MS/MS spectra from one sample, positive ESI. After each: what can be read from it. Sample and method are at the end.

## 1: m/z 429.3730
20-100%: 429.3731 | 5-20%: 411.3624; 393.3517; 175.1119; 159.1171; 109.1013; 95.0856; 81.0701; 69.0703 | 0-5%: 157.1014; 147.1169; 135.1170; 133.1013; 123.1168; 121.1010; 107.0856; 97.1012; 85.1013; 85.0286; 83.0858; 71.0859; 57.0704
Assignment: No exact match. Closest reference: cholestan-6-oxo-3,5-diol (LMST01010126), CC(C)CCCC(C)C1CCC2C3CC(=O)C4(O)CC(O)CCC4(C)C3CCC12C ([M+H-H2O]+ 401.3414), shifted by +28.0313 (+C2H4). (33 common, 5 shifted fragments) That gives C29H49O2+. Treat the relationship as a lead only. tR 383 s.
Fragment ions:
- m/z 57.0704 C4H9+
- m/z 69.0703 C5H9+
- m/z 71.0859 C5H11+
- m/z 81.0701 C6H9+
- m/z 83.0858 C6H11+
- m/z 85.1013 C6H13+
- m/z 95.0856 C7H11+
- m/z 97.1012 C7H13+
- m/z 107.0856 C8H11+
- m/z 109.1013 C8H13+
- m/z 123.1168 C9H15+
- m/z 135.1170 C10H15+
- m/z 147.1169 C11H15+
- m/z 157.1014 C12H13+
- m/z 159.1171 C12H15+
- m/z 175.1119 C12H15O+
- m/z 393.3517 C29H45+ (loss of 2 H2O)
- m/z 411.3624 C29H47O+ (loss of H2O)
- m/z 429.3731 precursor

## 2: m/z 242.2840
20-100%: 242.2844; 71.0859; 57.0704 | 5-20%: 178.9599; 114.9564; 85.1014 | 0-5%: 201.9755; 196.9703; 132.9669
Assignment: Composition C16H36N+; not identified further. Class: Organonitrogen compounds. Estimated probability 1.00. tR 386 s.
Fragment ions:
- m/z 57.0704 C4H9+
- m/z 71.0859 C5H11+
- m/z 85.1014 C6H13+
- m/z 242.2844 precursor

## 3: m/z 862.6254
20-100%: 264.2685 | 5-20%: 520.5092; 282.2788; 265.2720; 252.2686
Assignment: C46H87NO13, seen as [M+H]+: Hex2Cer 18:1;O2/16:0. Double-bond positions are not determined. (dihexosylceramide). tR 390 s.
Fragment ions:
- m/z 252.2686 C17H34N+
- m/z 264.2685 C18H34N+
- m/z 282.2788 C18H36NO+
- m/z 520.5092 C34H66NO2+

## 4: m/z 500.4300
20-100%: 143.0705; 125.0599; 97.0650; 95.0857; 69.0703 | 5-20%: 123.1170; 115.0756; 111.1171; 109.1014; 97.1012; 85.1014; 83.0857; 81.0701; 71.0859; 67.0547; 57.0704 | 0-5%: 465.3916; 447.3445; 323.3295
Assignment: Level 4: C29H54O5 | [M+NH4]+. tR 391 s.
Fragment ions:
- m/z 57.0704 C4H9+
- m/z 67.0547 C5H7+
- m/z 69.0703 C5H9+
- m/z 71.0859 C5H11+
- m/z 81.0701 C6H9+
- m/z 83.0857 C6H11+
- m/z 85.1014 C6H13+
- m/z 95.0857 C7H11+
- m/z 97.0650 C6H9O+
- m/z 97.1012 C7H13+
- m/z 109.1014 C8H13+
- m/z 111.1171 C8H15+
- m/z 115.0756 C6H11O2+
- m/z 123.1170 C9H15+
- m/z 125.0599 C7H9O2+
- m/z 143.0705 C7H11O3+

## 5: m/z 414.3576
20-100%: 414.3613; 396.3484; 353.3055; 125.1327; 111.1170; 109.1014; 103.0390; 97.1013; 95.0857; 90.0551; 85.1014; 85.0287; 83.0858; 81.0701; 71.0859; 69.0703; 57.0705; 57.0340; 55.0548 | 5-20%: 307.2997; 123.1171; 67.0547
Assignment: Composition C24H48NO4+; not identified further. Estimated probability 0.98. tR 392 s.
Fragment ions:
- m/z 55.0548 C4H7+
- m/z 57.0340 C3H5O+
- m/z 57.0705 C4H9+
- m/z 67.0547 C5H7+
- m/z 69.0703 C5H9+
- m/z 71.0859 C5H11+
- m/z 81.0701 C6H9+
- m/z 83.0858 C6H11+
- m/z 85.0287 C4H5O2+
- m/z 85.1014 C6H13+
- m/z 90.0551 C3H8NO2+
- m/z 95.0857 C7H11+
- m/z 97.1013 C7H13+
- m/z 103.0390 C4H7O3+
- m/z 109.1014 C8H13+
- m/z 111.1170 C8H15+
- m/z 123.1171 C9H15+
- m/z 125.1327 C9H17+
- m/z 307.2997 C21H39O+
- m/z 353.3055 C22H41O3+ (loss of C2H7NO)
- m/z 396.3484 C24H46NO3+ (loss of H2O)
- m/z 414.3613 precursor

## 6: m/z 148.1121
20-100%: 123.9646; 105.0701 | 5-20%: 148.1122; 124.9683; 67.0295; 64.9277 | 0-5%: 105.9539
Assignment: Composition C10H14N+; not identified further. Estimated probability 0.99. tR 397 s.
Fragment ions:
- m/z 105.0701 C8H9+ (loss of C2H5N)
- m/z 148.1122 precursor

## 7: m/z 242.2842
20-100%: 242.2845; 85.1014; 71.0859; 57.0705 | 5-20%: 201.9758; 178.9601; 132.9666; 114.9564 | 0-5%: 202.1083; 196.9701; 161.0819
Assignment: Composition C16H36N+; not identified further. Class: Organonitrogen compounds. Estimated probability 1.00. tR 399 s.
Fragment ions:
- m/z 57.0705 C4H9+
- m/z 71.0859 C5H11+
- m/z 85.1014 C6H13+
- m/z 242.2845 precursor

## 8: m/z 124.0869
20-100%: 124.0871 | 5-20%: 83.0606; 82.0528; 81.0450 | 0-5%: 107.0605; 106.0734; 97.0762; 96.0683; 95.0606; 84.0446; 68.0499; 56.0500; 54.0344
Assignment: Composition C6H10N3+; not identified further. Estimated probability 1.00. tR 401 s.
Fragment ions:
- m/z 54.0344 C3H4N+ (loss of C3H6N2)
- m/z 56.0500 C3H6N+ (loss of C3H4N2)
- m/z 68.0499 C4H6N+ (loss of C2H4N2)
- m/z 81.0450 C4H5N2+ (loss of C2H5N)
- m/z 83.0606 C4H7N2+ (loss of C2H3N)
- m/z 95.0606 C5H7N2+ (loss of CH3N)
- m/z 97.0762 C5H9N2+ (loss of HCN)
- m/z 107.0605 C6H7N2+ (loss of NH3)
- m/z 124.0871 precursor

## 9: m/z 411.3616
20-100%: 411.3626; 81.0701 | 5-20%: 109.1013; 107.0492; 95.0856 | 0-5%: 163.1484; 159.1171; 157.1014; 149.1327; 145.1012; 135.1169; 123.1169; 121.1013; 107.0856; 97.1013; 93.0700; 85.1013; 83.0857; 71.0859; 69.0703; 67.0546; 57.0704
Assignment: Composition C29H47O+; not identified further. Estimated probability 1.00. tR 402 s.
Fragment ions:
- m/z 57.0704 C4H9+
- m/z 67.0546 C5H7+
- m/z 69.0703 C5H9+
- m/z 71.0859 C5H11+
- m/z 81.0701 C6H9+
- m/z 83.0857 C6H11+
- m/z 85.1013 C6H13+
- m/z 93.0700 C7H9+
- m/z 95.0856 C7H11+
- m/z 97.1013 C7H13+
- m/z 107.0492 C7H7O+
- m/z 107.0856 C8H11+
- m/z 109.1013 C8H13+
- m/z 123.1169 C9H15+
- m/z 135.1169 C10H15+
- m/z 145.1012 C11H13+
- m/z 149.1327 C11H17+
- m/z 157.1014 C12H13+
- m/z 159.1171 C12H15+
- m/z 163.1484 C12H19+
- m/z 411.3626 precursor

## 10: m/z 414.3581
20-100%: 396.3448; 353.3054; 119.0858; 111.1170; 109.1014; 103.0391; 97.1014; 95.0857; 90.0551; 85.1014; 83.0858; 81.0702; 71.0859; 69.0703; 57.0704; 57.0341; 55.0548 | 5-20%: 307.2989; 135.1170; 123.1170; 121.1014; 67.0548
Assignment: Composition C24H48NO4+; not identified further. Estimated probability 0.98. tR 403 s.
Fragment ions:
- m/z 55.0548 C4H7+
- m/z 57.0341 C3H5O+
- m/z 57.0704 C4H9+
- m/z 67.0548 C5H7+
- m/z 69.0703 C5H9+
- m/z 71.0859 C5H11+
- m/z 81.0702 C6H9+
- m/z 83.0858 C6H11+
- m/z 85.1014 C6H13+
- m/z 90.0551 C3H8NO2+
- m/z 95.0857 C7H11+
- m/z 97.1014 C7H13+
- m/z 103.0391 C4H7O3+
- m/z 109.1014 C8H13+
- m/z 111.1170 C8H15+
- m/z 119.0858 C9H11+
- m/z 123.1170 C9H15+
- m/z 135.1170 C10H15+
- m/z 307.2989 C21H39O+
- m/z 353.3054 C22H41O3+ (loss of C2H7NO)

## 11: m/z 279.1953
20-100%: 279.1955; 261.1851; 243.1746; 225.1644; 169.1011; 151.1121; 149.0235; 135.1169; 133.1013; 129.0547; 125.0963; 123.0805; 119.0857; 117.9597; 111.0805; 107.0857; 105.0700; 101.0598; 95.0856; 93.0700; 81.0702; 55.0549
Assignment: Composition C17H27O3+; not identified further. Estimated probability 0.99. tR 404 s.
Fragment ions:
- m/z 55.0549 C4H7+
- m/z 81.0702 C6H9+
- m/z 93.0700 C7H9+
- m/z 95.0856 C7H11+
- m/z 101.0598 C5H9O2+
- m/z 105.0700 C8H9+
- m/z 107.0857 C8H11+
- m/z 111.0805 C7H11O+
- m/z 119.0857 C9H11+
- m/z 129.0547 C6H9O3+
- m/z 135.1169 C10H15+
- m/z 151.1121 C10H15O+
- m/z 225.1644 C17H21+ (loss of 3 H2O)
- m/z 243.1746 C17H23O+ (loss of 2 H2O)
- m/z 261.1851 C17H25O2+ (loss of H2O)
- m/z 279.1955 precursor

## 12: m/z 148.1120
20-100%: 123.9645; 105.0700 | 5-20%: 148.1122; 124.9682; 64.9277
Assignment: Composition C10H14N+; not identified further. Estimated probability 0.99. tR 408 s.
Fragment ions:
- m/z 105.0700 C8H9+ (loss of C2H5N)
- m/z 148.1122 precursor

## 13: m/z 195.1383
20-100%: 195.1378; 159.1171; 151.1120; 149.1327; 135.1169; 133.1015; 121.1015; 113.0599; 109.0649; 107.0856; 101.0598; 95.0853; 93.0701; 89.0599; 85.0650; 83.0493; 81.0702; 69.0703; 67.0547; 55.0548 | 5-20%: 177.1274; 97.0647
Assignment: Composition C12H19O2+; not identified further. Estimated probability 1.00. tR 410 s.
Fragment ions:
- m/z 55.0548 C4H7+
- m/z 67.0547 C5H7+
- m/z 69.0703 C5H9+
- m/z 81.0702 C6H9+
- m/z 83.0493 C5H7O+
- m/z 85.0650 C5H9O+
- m/z 93.0701 C7H9+
- m/z 95.0853 C7H11+
- m/z 97.0647 C6H9O+ (loss of C6H10O)
- m/z 101.0598 C5H9O2+ (loss of C7H10)
- m/z 107.0856 C8H11+ (loss of C4H8O2)
- m/z 109.0649 C7H9O+ (loss of C5H10O)
- m/z 113.0599 C6H9O2+ (loss of C6H10)
- m/z 135.1169 C10H15+ (loss of C2H4O2)
- m/z 149.1327 C11H17+ (loss of CH2O2)
- m/z 151.1120 C10H15O+ (loss of C2H4O)
- m/z 159.1171 C12H15+ (loss of 2 H2O)
- m/z 177.1274 C12H17O+ (loss of H2O)
- m/z 195.1378 precursor

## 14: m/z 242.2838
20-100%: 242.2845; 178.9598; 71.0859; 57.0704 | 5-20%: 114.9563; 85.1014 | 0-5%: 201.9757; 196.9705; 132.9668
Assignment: Composition C16H36N+; not identified further. Estimated probability 1.00. tR 410 s.
Fragment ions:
- m/z 57.0704 C4H9+
- m/z 71.0859 C5H11+
- m/z 85.1014 C6H13+
- m/z 242.2845 precursor

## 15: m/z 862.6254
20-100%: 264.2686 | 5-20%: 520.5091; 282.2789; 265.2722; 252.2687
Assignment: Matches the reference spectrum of Hex2Cer 18:1;O2/16:0: C46H87NO13, ion [M+H]+. (dihexosylceramide). tR 412 s.
Fragment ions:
- m/z 252.2687 C17H34N+
- m/z 264.2686 C18H34N+
- m/z 282.2789 C18H36NO+
- m/z 520.5091 C34H66NO2+

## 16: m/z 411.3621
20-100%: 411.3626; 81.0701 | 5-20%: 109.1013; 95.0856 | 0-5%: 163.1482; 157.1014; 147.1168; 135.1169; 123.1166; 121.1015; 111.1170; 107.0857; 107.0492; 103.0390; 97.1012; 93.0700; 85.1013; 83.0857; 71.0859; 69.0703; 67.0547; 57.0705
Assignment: Composition C29H47O+; not identified further. Class: Steroids and steroid derivatives. Estimated probability 1.00. tR 413 s.
Fragment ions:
- m/z 57.0705 C4H9+
- m/z 67.0547 C5H7+
- m/z 69.0703 C5H9+
- m/z 71.0859 C5H11+
- m/z 81.0701 C6H9+
- m/z 83.0857 C6H11+
- m/z 85.1013 C6H13+
- m/z 93.0700 C7H9+
- m/z 95.0856 C7H11+
- m/z 97.1012 C7H13+
- m/z 107.0492 C7H7O+
- m/z 107.0857 C8H11+
- m/z 109.1013 C8H13+
- m/z 111.1170 C8H15+
- m/z 123.1166 C9H15+
- m/z 135.1169 C10H15+
- m/z 147.1168 C11H15+
- m/z 157.1014 C12H13+
- m/z 163.1482 C12H19+
- m/z 411.3626 precursor

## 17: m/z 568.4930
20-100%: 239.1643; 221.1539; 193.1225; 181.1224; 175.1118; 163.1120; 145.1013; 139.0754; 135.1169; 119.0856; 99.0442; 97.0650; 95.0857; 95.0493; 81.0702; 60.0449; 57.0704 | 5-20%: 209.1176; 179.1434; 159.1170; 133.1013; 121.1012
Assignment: The ion is best explained as C34H66NO5+. tR 413 s.
Fragment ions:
- m/z 57.0704 C4H9+
- m/z 81.0702 C6H9+
- m/z 95.0493 C6H7O+
- m/z 95.0857 C7H11+
- m/z 97.0650 C6H9O+
- m/z 99.0442 C5H7O2+
- m/z 119.0856 C9H11+
- m/z 135.1169 C10H15+
- m/z 139.0754 C8H11O2+
- m/z 145.1013 C11H13+
- m/z 159.1170 C12H15+
- m/z 163.1120 C11H15O+
- m/z 175.1118 C12H15O+
- m/z 179.1434 C12H19O+
- m/z 181.1224 C11H17O2+
- m/z 193.1225 C12H17O2+
- m/z 209.1176 C12H17O3+
- m/z 221.1539 C14H21O2+
- m/z 239.1643 C14H23O3+

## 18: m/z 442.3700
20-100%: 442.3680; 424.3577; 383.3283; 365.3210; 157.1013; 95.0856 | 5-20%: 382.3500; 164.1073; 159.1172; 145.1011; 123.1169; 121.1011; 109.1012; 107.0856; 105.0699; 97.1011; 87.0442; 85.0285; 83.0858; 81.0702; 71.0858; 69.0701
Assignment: Composition C29H48NO2+; not identified further. Estimated probability 0.92. tR 415 s.
Fragment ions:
- m/z 69.0701 C5H9+
- m/z 71.0858 C5H11+
- m/z 81.0702 C6H9+
- m/z 83.0858 C6H11+
- m/z 85.0285 C4H5O2+
- m/z 87.0442 C4H7O2+
- m/z 95.0856 C7H11+
- m/z 97.1011 C7H13+
- m/z 105.0699 C8H9+
- m/z 107.0856 C8H11+
- m/z 109.1012 C8H13+
- m/z 123.1169 C9H15+
- m/z 145.1011 C11H13+
- m/z 157.1013 C12H13+
- m/z 159.1172 C12H15+
- m/z 164.1073 C10H14NO+
- m/z 365.3210 C27H41+ (loss of C2H7NO2)
- m/z 424.3577 C29H46NO+ (loss of H2O)
- m/z 442.3680 precursor

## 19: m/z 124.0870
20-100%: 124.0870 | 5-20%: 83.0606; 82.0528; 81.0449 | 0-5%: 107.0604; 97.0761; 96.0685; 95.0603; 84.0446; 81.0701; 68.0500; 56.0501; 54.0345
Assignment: Composition C6H10N3+; not identified further. Estimated probability 1.00. tR 416 s.
Fragment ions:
- m/z 54.0345 C3H4N+ (loss of C3H6N2)
- m/z 56.0501 C3H6N+ (loss of C3H4N2)
- m/z 68.0500 C4H6N+ (loss of C2H4N2)
- m/z 81.0449 C4H5N2+ (loss of C2H5N)
- m/z 83.0606 C4H7N2+ (loss of C2H3N)
- m/z 95.0603 C5H7N2+ (loss of CH3N)
- m/z 97.0761 C5H9N2+ (loss of HCN)
- m/z 107.0604 C6H7N2+ (loss of NH3)
- m/z 124.0870 precursor

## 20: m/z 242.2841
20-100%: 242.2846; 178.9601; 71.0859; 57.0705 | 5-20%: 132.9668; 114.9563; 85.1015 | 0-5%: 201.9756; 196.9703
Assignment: Composition C16H36N+; not identified further. Class: Organonitrogen compounds. Estimated probability 1.00. tR 422 s.
Fragment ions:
- m/z 57.0705 C4H9+
- m/z 71.0859 C5H11+
- m/z 85.1015 C6H13+
- m/z 242.2846 precursor

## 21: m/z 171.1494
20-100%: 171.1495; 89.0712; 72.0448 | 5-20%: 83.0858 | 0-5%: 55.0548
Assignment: Likely formula C9H18N2O ([M+H]+, ion C9H19N2O+). Estimated probability 0.90. tR 422 s.
Fragment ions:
- m/z 55.0548 C4H7+
- m/z 72.0448 C3H6NO+ (loss of C6H13N)
- m/z 83.0858 C6H11+ (loss of C3H8N2O)
- m/z 89.0712 C3H9N2O+ (loss of C6H10)
- m/z 171.1495 precursor
Candidates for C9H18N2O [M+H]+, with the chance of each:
- 3-Cyclohexyl-1,1-dimethylurea, CN(C)C(=O)NC1CCCCC1: 28%
- other: 72%

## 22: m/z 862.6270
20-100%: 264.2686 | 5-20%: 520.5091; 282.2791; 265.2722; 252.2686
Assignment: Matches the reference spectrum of Hex2Cer 18:1;O2/16:0: C46H87NO13, ion [M+H]+. Double-bond positions are not determined. tR 422 s.
Fragment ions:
- m/z 252.2686 C17H34N+
- m/z 264.2686 C18H34N+
- m/z 282.2791 C18H36NO+
- m/z 520.5091 C34H66NO2+

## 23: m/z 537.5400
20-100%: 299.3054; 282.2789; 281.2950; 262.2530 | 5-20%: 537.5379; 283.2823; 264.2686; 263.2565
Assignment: Not annotated. tR 424 s.

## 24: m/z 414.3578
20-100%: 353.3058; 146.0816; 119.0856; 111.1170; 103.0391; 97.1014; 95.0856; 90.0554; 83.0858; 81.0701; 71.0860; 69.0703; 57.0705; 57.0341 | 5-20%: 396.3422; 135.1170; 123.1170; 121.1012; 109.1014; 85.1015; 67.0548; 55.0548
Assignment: Composition C24H48NO4+; not identified further. Estimated probability 0.98. tR 426 s.
Fragment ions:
- m/z 55.0548 C4H7+
- m/z 57.0341 C3H5O+
- m/z 57.0705 C4H9+
- m/z 67.0548 C5H7+
- m/z 69.0703 C5H9+
- m/z 71.0860 C5H11+
- m/z 81.0701 C6H9+
- m/z 83.0858 C6H11+
- m/z 85.1015 C6H13+
- m/z 90.0554 C3H8NO2+
- m/z 95.0856 C7H11+
- m/z 97.1014 C7H13+
- m/z 103.0391 C4H7O3+
- m/z 109.1014 C8H13+
- m/z 111.1170 C8H15+
- m/z 119.0856 C9H11+
- m/z 123.1170 C9H15+
- m/z 135.1170 C10H15+
- m/z 146.0816 C6H12NO3+
- m/z 353.3058 C22H41O3+ (loss of C2H7NO)

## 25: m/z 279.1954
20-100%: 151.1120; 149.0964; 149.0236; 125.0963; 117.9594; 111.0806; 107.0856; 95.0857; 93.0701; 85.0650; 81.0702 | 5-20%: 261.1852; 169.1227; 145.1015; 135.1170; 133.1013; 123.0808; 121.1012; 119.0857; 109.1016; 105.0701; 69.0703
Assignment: Composition C17H27O3+; not identified further. Estimated probability 1.00. tR 426 s.
Fragment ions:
- m/z 69.0703 C5H9+
- m/z 81.0702 C6H9+
- m/z 85.0650 C5H9O+
- m/z 93.0701 C7H9+
- m/z 95.0857 C7H11+
- m/z 105.0701 C8H9+
- m/z 107.0856 C8H11+
- m/z 109.1016 C8H13+
- m/z 111.0806 C7H11O+
- m/z 119.0857 C9H11+
- m/z 135.1170 C10H15+
- m/z 145.1015 C11H13+
- m/z 149.0964 C10H13O+
- m/z 151.1120 C10H15O+
- m/z 169.1227 C10H17O2+
- m/z 261.1852 C17H25O2+ (loss of H2O)

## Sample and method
Organism: Homo sapiens
MS platform: Q Exactive
Extract: ethanol-water (9:1)
Material: vagina
Clinical group: healthy
Method: C18 positive ESI, Q Exactive
Project: Amerindians UrbanizationGradient
MassIVE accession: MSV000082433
